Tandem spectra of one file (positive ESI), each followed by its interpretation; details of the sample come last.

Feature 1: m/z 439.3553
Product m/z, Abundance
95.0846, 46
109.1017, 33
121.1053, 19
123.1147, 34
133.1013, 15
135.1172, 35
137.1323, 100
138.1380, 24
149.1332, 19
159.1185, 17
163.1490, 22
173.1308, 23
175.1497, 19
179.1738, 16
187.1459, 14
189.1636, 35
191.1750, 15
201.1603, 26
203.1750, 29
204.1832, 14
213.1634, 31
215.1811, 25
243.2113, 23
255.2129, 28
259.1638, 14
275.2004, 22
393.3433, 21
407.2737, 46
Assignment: Peaks explained: 189.1636 C14H21+, 137.1323 C10H17+, 135.1172 C10H15+, 95.0846 C7H11+. The ion is C30H47O2+. Confidence 1.00. RT 427 s.

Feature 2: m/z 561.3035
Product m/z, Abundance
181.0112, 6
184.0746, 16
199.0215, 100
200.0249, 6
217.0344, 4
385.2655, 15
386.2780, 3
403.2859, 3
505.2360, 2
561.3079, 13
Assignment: C29H46NaO9+; most likely C29H46O9 as [M+Na]+. No structure assigned. Class: Steroids and steroid derivatives. Confidence 0.94. RT 314 s.
Chance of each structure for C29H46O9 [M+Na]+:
- CC(CC(=O)O)C1CCC2C3CCC4CC(OC5OC(C(=O)O)C(O)C(O)C5O)CCC4(C)C3CCC12C (in silico), p=0.14
- CC(CC(=O)OC1OC(C(=O)O)C(O)C(O)C1O)C1CCC2C3CCC4CC(O)CCC4(C)C3CCC12C (in silico), p=0.04
- other, p=0.82

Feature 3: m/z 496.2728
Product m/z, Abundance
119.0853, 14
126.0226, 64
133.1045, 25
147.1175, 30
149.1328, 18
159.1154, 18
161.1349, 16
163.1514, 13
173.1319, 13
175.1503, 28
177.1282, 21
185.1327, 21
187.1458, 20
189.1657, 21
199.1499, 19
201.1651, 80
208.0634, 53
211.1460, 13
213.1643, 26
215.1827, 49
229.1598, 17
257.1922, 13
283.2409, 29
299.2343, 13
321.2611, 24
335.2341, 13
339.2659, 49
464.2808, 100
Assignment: Assigned ions: 339.2659 C24H35O+, 208.0634 C7H14NO4S+, 126.0226 C2H8NO3S+. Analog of Taurochenodeoxycholic acid (CC(CCC(=O)NCCS(=O)(=O)O)C1CCC2C3C(O)CC4CC(O)CCC4(C)C3CCC12C); mass difference -4.0313, -H4. (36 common, 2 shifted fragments) Ion C26H42NO6S+, neutral C26H41NO6S. Probably four fewer hydrogens (two more double bonds or rings); the site is not known. The scaffold is a hypothesis. RT 283 s.

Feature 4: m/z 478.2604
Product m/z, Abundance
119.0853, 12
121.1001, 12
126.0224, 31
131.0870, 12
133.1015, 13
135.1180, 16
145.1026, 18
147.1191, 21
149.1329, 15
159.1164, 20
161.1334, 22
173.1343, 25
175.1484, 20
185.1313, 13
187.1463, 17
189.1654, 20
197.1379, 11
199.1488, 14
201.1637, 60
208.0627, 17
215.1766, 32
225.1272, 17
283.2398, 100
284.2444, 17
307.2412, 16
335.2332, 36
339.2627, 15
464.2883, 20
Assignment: Fragment formulas: 335.2332 C24H31O+, 283.2398 C21H31+, 201.1637 C15H21+, 173.1343 C10H21S+, 161.1334 C12H17+, 126.0224 C2H8NO3S+. Level 3: related to the [M+H-2H2O]+ ion of a known compound, CC(CC(=O)NCCS(=O)(=O)O)C1CCC2C3C(O)CC4CC(O)CCC4(C)C3CCC12C, with +CO (+27.9949 Da). (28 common, 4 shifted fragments) Ion formula C26H40NO5S+. The formula is firmer than the structure. RT 280 s.

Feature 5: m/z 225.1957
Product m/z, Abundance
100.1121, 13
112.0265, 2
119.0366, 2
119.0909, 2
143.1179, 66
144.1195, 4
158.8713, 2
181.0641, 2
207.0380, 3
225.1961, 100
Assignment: Peaks explained: 143.1179 C7H15N2O+, 100.1121 C6H14N+. Dicyclohexylurea, O=C(NC1CCCCC1)NC1CCCCC1; C13H24N2O, [M+H]+. No standard was run. Class: Organic carbonic acids and derivatives. Confidence 0.93. RT 286 s.
Chance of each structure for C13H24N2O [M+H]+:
- Dicyclohexylurea, O=C(NC1CCCCC1)NC1CCCCC1, p=0.93
- other, p=0.07

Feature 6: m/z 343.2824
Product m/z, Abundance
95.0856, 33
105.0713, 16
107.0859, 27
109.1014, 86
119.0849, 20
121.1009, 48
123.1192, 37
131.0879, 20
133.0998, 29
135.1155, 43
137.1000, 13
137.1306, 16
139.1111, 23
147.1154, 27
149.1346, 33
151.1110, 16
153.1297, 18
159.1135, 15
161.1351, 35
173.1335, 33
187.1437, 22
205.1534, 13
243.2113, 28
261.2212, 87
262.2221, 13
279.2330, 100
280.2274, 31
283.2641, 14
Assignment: The ion is C20H39O4+. Confidence 0.90. RT 376 s.

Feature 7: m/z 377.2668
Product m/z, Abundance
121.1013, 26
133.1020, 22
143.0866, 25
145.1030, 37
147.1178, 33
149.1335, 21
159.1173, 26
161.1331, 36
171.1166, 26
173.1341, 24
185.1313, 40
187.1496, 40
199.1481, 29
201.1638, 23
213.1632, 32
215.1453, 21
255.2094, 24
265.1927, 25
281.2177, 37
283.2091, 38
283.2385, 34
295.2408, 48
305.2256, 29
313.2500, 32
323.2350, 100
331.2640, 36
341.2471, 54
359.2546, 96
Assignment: Main product ions: 359.2546 C23H35O3+, 341.2471 C23H33O2+, 323.2350 C23H31O+. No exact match. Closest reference: 3-alpha-7-beta-12-keto, CC(CCC(=O)O)C1CCC2C3C(O)CC4CC(O)CCC4(C)C3CC(=O)C12C ([M+H-H2O]+ 389.2686), shifted by -12.0000 (-C). 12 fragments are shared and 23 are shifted. Ion formula C23H37O4+. The link is tentative. RT 303 s.

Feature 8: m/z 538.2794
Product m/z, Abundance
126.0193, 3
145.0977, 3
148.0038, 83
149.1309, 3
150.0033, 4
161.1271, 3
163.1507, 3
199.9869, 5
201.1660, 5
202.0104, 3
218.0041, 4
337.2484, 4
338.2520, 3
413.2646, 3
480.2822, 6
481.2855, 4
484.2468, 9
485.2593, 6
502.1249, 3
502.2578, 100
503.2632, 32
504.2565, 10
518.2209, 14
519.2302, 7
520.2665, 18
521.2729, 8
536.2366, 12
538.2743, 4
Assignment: The ion is C26H45NNaO7S+. Class: Steroids and steroid derivatives. Confidence 1.00. RT 249 s.

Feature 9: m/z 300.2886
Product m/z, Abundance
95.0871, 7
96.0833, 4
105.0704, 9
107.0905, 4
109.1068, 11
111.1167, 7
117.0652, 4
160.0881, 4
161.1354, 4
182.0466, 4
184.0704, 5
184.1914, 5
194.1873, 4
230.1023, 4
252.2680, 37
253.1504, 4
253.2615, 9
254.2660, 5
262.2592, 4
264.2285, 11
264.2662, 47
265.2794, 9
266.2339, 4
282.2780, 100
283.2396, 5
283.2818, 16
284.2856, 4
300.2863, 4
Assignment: Peaks explained: 282.2780 C18H36NO+, 264.2662 C18H34N+, 252.2680 C17H34N+, 111.1167 C8H15+, 105.0704 C8H9+. C18H38NO2+; most likely C18H37NO2 as [M+H]+. No structure assigned. Confidence 0.94. RT 325 s.

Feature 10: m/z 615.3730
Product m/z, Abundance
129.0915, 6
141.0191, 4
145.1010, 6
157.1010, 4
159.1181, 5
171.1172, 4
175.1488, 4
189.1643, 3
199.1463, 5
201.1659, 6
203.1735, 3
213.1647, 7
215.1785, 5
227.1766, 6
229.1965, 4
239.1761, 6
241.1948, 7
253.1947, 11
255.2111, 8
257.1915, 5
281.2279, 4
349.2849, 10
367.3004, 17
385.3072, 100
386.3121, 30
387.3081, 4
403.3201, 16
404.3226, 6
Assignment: Peaks explained: 403.3201 C26H43O3+, 385.3072 C26H41O2+, 255.2111 C19H27+, 241.1948 C18H25+. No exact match. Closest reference: Cholic acid glucuronide, CC(CCC(=O)O)C1CCC2C3C(O)CC4CC(OC5OC(C(=O)O)C(O)C(O)C5O)CCC4(C)C3CC(O)C12C ([M+H]+ 585.3269), shifted by +30.0470 (+C2H6). 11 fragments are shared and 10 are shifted. Ion C32H55O11+, neutral C32H54O11. The formula is firmer than the structure. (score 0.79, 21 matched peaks). RT 271 s.

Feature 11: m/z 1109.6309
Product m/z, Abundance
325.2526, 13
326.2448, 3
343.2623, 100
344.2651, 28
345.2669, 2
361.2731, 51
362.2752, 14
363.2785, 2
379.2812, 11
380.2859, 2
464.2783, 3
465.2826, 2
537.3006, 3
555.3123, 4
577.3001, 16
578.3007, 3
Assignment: Assigned ions: 361.2731 C23H37O3+, 343.2623 C23H35O2+, 325.2526 C23H33O+. C29H46O10, [2M+H]+: CC(CC(=O)O)C1CCC2C3C(O)CC4CC(OC5OC(C(=O)O)C(O)C(O)C5O)CCC4(C)C3CCC12C or an isomer (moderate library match). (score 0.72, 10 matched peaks). RT 286 s.

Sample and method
Source given for the study: animalia
Acquired on: maXis
Preparation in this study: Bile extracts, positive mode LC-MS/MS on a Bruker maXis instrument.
Material: bile
Method: positive mode LC-MS/MS, maXis
Study: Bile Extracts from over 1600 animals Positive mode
Keywords: Bile Acids, Animals, Bile Salts
